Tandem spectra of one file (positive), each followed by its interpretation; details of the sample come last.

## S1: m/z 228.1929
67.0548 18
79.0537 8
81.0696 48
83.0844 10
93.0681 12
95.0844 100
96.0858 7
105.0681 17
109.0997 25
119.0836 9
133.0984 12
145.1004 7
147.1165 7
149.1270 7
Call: Ion formula C13H26NO2+; adduct and structure open. (p = 1.00). RT = 307 s

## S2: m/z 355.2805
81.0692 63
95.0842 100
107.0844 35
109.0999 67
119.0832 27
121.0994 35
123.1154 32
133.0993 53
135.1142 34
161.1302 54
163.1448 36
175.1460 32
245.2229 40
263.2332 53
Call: Likely formula C21H38O4 ([M+H]+, ion C21H39O4+). Class: Fatty Acyls. (p = 0.98). RT = 452 s

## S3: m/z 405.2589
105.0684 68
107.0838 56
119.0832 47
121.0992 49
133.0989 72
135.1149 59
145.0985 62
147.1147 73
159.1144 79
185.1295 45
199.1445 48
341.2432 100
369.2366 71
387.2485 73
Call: Assigned ions: 387.2485 C24H35O4+, 369.2366 C24H33O3+, 341.2432 C23H33O2+, 159.1144 C12H15+, 147.1147 C11H15+, 133.0989 C10H13+. Ion formula C24H37O5+; adduct and structure open. Class: Steroids and steroid derivatives. (p = 1.00). RT = 313 s

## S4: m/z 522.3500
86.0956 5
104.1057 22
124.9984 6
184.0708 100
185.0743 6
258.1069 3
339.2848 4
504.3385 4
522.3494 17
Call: Assigned ions: 184.0708 C5H15NO4P+, 104.1057 C5H14NO+. Ion formula C26H53NO7P+; adduct and structure open. Class: Glycerophospholipids. (p = 1.00). RT = 407 s

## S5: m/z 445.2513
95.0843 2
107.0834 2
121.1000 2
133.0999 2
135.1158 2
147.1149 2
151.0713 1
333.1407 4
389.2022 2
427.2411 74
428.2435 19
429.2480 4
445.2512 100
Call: Likely formula C24H38O6 ([M+Na]+, ion C24H38NaO6+). Class: Steroids and steroid derivatives. (p = 0.94). RT = 313 s

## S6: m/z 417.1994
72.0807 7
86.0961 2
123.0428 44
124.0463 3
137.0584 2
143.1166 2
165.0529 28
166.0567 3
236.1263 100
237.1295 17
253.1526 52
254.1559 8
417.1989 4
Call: Likely formula C22H28N2O6 ([M+H]+, ion C22H29N2O6+). (p = 0.97). RT = 197 s.
Possible structures for C22H28N2O6 [M+H]+ (probability): O=C(CCc1ccc(O)c(O)c1)NCCCCNC(=O)CCc1ccc(O)c(O)c1 (in silico) 0.21; O=C(CCc1ccc(O)cc1O)NCCCCNC(=O)CCc1ccc(O)cc1O 0.04; other 0.75

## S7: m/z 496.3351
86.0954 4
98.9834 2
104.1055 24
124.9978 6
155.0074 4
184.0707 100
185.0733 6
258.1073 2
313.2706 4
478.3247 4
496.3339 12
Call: LPC 16:0, C24H50NO7P, [M+H]+ (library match). Belongs to lysophosphatidylcholine. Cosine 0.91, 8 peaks. RT = 399 s

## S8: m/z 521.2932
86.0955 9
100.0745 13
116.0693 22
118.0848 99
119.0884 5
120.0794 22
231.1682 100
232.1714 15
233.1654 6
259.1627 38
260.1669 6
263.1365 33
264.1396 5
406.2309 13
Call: Likely formula C26H40N4O7 ([M+H]+, ion C26H41N4O7+). Class: Carboxylic acids and derivatives. (p = 0.96). RT = 216 s

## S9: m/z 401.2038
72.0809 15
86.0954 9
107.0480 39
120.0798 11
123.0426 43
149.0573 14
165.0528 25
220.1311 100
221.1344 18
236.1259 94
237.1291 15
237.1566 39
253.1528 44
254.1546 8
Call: Peaks explained: 236.1259 C13H18NO3+, 220.1311 C13H18NO2+. Likely formula C22H28N2O5 ([M+H]+, ion C22H29N2O5+). Class: Phenols. (p = 0.96). RT = 212 s.
Possible structures for C22H28N2O5 [M+H]+ (probability): O=C(CCc1ccc(O)cc1)NCCCCNC(=O)CCc1ccc(O)c(O)c1 (in silico) 0.22; other 0.78

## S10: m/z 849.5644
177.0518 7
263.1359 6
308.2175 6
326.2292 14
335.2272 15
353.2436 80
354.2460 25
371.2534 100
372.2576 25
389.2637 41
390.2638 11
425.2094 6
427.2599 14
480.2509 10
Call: Ion formula C48H81O12+; adduct and structure open. Class: Steroids and steroid derivatives. (p = 1.00). RT = 275 s

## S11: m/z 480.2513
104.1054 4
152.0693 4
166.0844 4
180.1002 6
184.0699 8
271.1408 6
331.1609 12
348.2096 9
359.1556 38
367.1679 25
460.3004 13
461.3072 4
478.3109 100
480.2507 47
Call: No confident match or formula. RT = 276 s

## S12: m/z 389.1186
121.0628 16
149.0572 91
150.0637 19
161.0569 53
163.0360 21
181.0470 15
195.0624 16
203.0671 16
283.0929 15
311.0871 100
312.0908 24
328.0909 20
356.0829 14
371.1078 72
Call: Likely formula C20H20O8 ([M+H]+, ion C20H21O8+). (p = 0.94). RT = 253 s

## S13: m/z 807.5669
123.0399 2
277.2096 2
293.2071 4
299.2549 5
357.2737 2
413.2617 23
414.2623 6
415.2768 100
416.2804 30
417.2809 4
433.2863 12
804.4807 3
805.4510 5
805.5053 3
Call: Ion formula C48H80NaO8+; adduct and structure open. Class: Steroids and steroid derivatives. (p = 1.00). RT = 367 s

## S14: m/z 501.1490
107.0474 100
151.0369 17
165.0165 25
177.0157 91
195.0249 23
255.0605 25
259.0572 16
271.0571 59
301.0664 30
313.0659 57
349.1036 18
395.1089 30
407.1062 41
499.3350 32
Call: Likely formula C29H24O8 ([M+H]+, ion C29H25O8+). Class: Diarylheptanoids. (p = 0.94). RT = 334 s.
Possible structures for C29H24O8 [M+H]+ (probability): gericudranin D, O=C1c2c(O)c(Cc3ccc(O)cc3)c(O)c(Cc3ccc(O)cc3)c2OC(c2ccc(O)cc2)C1O 0.13; other 0.87

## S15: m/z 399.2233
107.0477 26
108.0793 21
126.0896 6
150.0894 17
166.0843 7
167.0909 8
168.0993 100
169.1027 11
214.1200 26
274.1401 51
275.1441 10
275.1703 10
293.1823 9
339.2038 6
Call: Fragment formulas: 274.1401 C16H20NO3+, 168.0993 C9H14NO2+. Likely formula C23H30N2O4 ([M+H]+, ion C23H31N2O4+). (p = 0.95). RT = 298 s

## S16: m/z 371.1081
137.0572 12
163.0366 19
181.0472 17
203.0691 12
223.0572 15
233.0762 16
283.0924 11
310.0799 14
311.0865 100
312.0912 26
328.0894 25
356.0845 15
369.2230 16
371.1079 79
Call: Ion formula C20H19O7+; adduct and structure open. (p = 0.99). RT = 252 s

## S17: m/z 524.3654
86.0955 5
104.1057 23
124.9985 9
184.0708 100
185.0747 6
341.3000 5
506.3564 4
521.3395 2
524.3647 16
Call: Ion formula C26H55NO7P+; adduct and structure open. Class: Glycerophospholipids. (p = 1.00). RT = 437 s

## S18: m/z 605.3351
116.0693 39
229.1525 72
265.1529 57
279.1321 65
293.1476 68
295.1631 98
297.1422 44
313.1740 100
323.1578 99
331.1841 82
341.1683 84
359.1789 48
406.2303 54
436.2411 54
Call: Peaks explained: 331.1841 C15H27N2O6+, 323.1578 C16H23N2O5+, 313.1740 C15H25N2O5+, 295.1631 C15H23N2O4+, 293.1476 C15H21N2O4+, 229.1525 C11H21N2O3+. Likely formula C27H48N4O11 ([M+H]+, ion C27H49N4O11+). Class: Carboxylic acids and derivatives. (p = 0.91). RT = 198 s

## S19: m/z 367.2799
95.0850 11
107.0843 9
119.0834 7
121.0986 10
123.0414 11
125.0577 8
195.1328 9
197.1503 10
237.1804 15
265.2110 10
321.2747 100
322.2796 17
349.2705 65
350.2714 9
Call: Likely formula C22H38O4 ([M+H]+, ion C22H39O4+). (p = 0.91). RT = 421 s

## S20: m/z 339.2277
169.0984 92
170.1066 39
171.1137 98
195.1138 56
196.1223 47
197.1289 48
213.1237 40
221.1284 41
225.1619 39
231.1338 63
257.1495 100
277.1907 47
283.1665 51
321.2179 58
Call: Main product ions: 321.2179 C23H29O+, 283.1665 C19H23O2+, 277.1907 C21H25+, 257.1495 C17H21O2+, 195.1138 C15H15+, 169.0984 C13H13+. Ion formula C23H31O2+; adduct and structure open. (p = 0.93). RT = 280 s

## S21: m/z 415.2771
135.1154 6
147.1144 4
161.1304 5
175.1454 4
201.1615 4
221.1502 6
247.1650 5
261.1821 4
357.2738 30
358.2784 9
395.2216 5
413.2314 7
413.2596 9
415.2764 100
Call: ChenoDeoxyCholic acid, CC(CCC(=O)O)C1CCC2C3C(O)CC4CC(O)CCC4(C)C3CCC12C or a close isomer (C24H40O4, [M+Na]+). Class: Steroids and steroid derivatives. (p = 0.94). RT = 364 s.
Possible structures for C24H40O4 [M+Na]+ (probability): Deoxycholic acid, CC(CCC(=O)O)C1CCC2C3CCC4CC(O)CCC4(C)C3CC(O)C12C 0.30; ChenoDeoxyCholic acid, CC(CCC(=O)O)C1CCC2C3C(O)CC4CC(O)CCC4(C)C3CCC12C 0.06; CC(CCC(=O)O)C1CCC2C3CCC4CC(O)CCC4(C)C3C(O)CC12C 0.05; Hyodeoxycholic acid, CC(CCC(=O)O)C1CCC2C3CC(O)C4CC(O)CCC4(C)C3CCC12C 0.03; other 0.56

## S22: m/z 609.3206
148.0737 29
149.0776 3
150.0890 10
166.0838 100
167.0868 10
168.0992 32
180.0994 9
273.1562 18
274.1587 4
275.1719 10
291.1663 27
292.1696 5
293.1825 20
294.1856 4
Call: Ion formula C33H45N4O7+; adduct and structure open. Class: Tetrapyrroles and derivatives. (p = 0.96). RT = 294 s

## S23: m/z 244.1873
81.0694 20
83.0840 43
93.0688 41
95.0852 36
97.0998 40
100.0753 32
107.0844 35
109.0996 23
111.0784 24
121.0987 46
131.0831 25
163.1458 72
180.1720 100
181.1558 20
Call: Likely formula C13H25NO3 ([M+H]+, ion C13H26NO3+). Class: Fatty Acyls. (p = 0.96). RT = 285 s.
Possible structures for C13H25NO3 [M+H]+ (probability): 13-amino-13-oxotridecanoic acid, NC(=O)CCCCCCCCCCCC(=O)O (in silico) 0.19; other 0.81

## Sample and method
Organism or sample type: Mus musculus
Mass spectrometer: maXis
Study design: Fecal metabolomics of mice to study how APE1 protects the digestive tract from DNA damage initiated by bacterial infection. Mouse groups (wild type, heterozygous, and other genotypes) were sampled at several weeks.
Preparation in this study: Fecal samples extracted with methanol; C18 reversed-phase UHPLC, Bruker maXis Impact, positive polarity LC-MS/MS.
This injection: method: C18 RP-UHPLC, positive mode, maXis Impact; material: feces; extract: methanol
Data set: SEED Mouse Fecal
